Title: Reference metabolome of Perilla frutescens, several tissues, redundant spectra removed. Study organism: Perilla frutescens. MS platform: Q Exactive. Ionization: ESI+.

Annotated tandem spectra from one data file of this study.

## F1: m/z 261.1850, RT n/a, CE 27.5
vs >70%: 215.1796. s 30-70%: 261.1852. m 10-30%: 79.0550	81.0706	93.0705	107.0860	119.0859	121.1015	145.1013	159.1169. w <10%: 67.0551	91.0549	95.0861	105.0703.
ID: Ion formula C17H25O2+; adduct and structure open. (p = 1.00).
Annotated peaks: 261.1852 C17H25O2+ precursor; 215.1796 C16H23+ loss of CH2O2; 159.1169 C12H15+; 145.1013 C11H13+; 121.1015 C9H13+; 119.0859 C9H11+; 107.0860 C8H11+; 105.0703 C8H9+; 95.0861 C7H11+; 93.0705 C7H9+; 91.0549 C7H7+; 81.0706 C6H9+; 79.0550 C6H7+; 67.0551 C5H7+

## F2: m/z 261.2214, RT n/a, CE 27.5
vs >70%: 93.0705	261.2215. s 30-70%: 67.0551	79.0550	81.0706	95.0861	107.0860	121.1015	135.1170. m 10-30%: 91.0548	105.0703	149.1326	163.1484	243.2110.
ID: Ion formula C18H29O+; adduct and structure open. (p = 1.00).
Annotated peaks: 261.2215 C18H29O+ precursor; 243.2110 C18H27+ loss of H2O; 163.1484 C12H19+ loss of C6H10O; 149.1326 C11H17+; 135.1170 C10H15+; 121.1015 C9H13+; 107.0860 C8H11+; 105.0703 C8H9+; 95.0861 C7H11+; 93.0705 C7H9+; 91.0548 C7H7+; 81.0706 C6H9+; 79.0550 C6H7+; 67.0551 C5H7+

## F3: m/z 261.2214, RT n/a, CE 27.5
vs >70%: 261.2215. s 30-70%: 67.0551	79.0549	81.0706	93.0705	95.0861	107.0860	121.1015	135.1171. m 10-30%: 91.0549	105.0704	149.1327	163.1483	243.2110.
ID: Ion formula C18H29O+; adduct and structure open. (p = 1.00).
Annotated peaks: 261.2215 C18H29O+ precursor; 243.2110 C18H27+ loss of H2O; 163.1483 C12H19+ loss of C6H10O; 149.1327 C11H17+; 135.1171 C10H15+; 121.1015 C9H13+; 107.0860 C8H11+; 105.0704 C8H9+; 95.0861 C7H11+; 93.0705 C7H9+; 91.0549 C7H7+; 81.0706 C6H9+; 79.0549 C6H7+; 67.0551 C5H7+

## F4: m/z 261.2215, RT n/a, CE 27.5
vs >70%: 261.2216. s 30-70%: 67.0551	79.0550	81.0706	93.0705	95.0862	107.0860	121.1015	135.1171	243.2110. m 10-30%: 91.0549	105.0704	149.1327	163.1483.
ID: Ion formula C18H29O+; adduct and structure open. (p = 1.00).
Annotated peaks: 261.2216 C18H29O+ precursor; 243.2110 C18H27+ loss of H2O; 163.1483 C12H19+ loss of C6H10O; 149.1327 C11H17+; 135.1171 C10H15+; 121.1015 C9H13+; 107.0860 C8H11+; 105.0704 C8H9+; 95.0862 C7H11+; 93.0705 C7H9+; 91.0549 C7H7+; 81.0706 C6H9+; 79.0550 C6H7+; 67.0551 C5H7+

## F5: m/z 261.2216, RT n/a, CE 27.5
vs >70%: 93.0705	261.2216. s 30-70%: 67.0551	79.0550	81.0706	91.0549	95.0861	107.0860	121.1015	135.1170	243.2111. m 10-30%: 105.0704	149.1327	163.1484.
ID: Ion formula C18H29O+; adduct and structure open. (p = 1.00).
Annotated peaks: 261.2216 C18H29O+ precursor; 243.2111 C18H27+ loss of H2O; 163.1484 C12H19+ loss of C6H10O; 149.1327 C11H17+; 135.1170 C10H15+; 121.1015 C9H13+; 107.0860 C8H11+; 105.0704 C8H9+; 95.0861 C7H11+; 93.0705 C7H9+; 91.0549 C7H7+; 81.0706 C6H9+; 79.0550 C6H7+; 67.0551 C5H7+

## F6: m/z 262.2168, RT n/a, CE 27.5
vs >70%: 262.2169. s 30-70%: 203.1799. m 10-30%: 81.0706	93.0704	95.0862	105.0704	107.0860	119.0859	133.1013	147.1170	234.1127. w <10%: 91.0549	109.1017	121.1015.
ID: Ion formula C17H28NO+; adduct and structure open. (p = 0.99).
Annotated peaks: 262.2169 C17H28NO+ precursor; 203.1799 C15H23+ loss of C2H5NO; 147.1170 C11H15+; 133.1013 C10H13+; 121.1015 C9H13+; 119.0859 C9H11+; 109.1017 C8H13+; 107.0860 C8H11+; 105.0704 C8H9+; 95.0862 C7H11+; 93.0704 C7H9+; 91.0549 C7H7+; 81.0706 C6H9+

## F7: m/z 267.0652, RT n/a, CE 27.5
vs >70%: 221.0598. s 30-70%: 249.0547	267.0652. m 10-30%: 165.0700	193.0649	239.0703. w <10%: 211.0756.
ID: Ion formula C16H11O4+; adduct and structure open. (p = 1.00).
Ranked candidates for C16H10O4 [M+H]+: 3-(6-hydroxy-1-benzofuran-4-yl)-1-benzofuran-6-ol, Oc1ccc2c(-c3cc(O)cc4occc34)coc2c1 (0.04); 5-furo[3,2-f][1]benzofuran-2-ylbenzene-1,3-diol, Oc1cc(O)cc(-c2cc3cc4ccoc4cc3o2)c1 (0.03); 6,7-dihydroxyanthracene-2,3-dicarbaldehyde, O=Cc1cc2cc3cc(O)c(O)cc3cc2cc1C=O (0.03); none of these (0.90)
Annotated peaks: 267.0652 C16H11O4+ precursor; 249.0547 C16H9O3+ loss of H2O; 239.0703 C15H11O3+ loss of CO; 221.0598 C15H9O2+ loss of CH2O2; 211.0756 C14H11O2+ loss of C2O2; 193.0649 C14H9O+ loss of C2H2O3; 165.0700 C13H9+

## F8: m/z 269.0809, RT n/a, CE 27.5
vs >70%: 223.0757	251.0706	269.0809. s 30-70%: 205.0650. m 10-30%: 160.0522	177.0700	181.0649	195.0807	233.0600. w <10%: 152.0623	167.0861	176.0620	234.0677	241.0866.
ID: Ion C16H13O4+, likely [M+H]+ of C16H12O4; structure open. (p = 0.93).
Ranked candidates for C16H12O4 [M+H]+: 6-(3,4-dihydroxyphenyl)naphthalene-2,3-diol, Oc1ccc(-c2ccc3cc(O)c(O)cc3c2)cc1O (0.34); Oc1cc2c(cc1O)=CC=c1cc(O)c(O)cc1=CC=2 (0.17); 6-(3,4-dihydroxyphenyl)naphthalene-1,2-diol, Oc1ccc(-c2ccc3c(O)c(O)ccc3c2)cc1O (0.05); 6-(2,3-dihydroxyphenyl)naphthalene-1,2-diol, Oc1cccc(-c2ccc3c(O)c(O)ccc3c2)c1O (0.04); none of these (0.40)
Annotated peaks: 269.0809 C16H13O4+ precursor; 251.0706 C16H11O3+ loss of H2O; 233.0600 C16H9O2+ loss of 2 H2O; 223.0757 C15H11O2+ loss of CH2O2; 205.0650 C15H9O+ loss of CH2O2 + H2O; 195.0807 C14H11O+ loss of C2H2O3; 181.0649 C13H9O+ loss of C3H4O3; 177.0700 C14H9+ loss of C2H4O4; 167.0861 C13H11+; 160.0522 C10H8O2+•
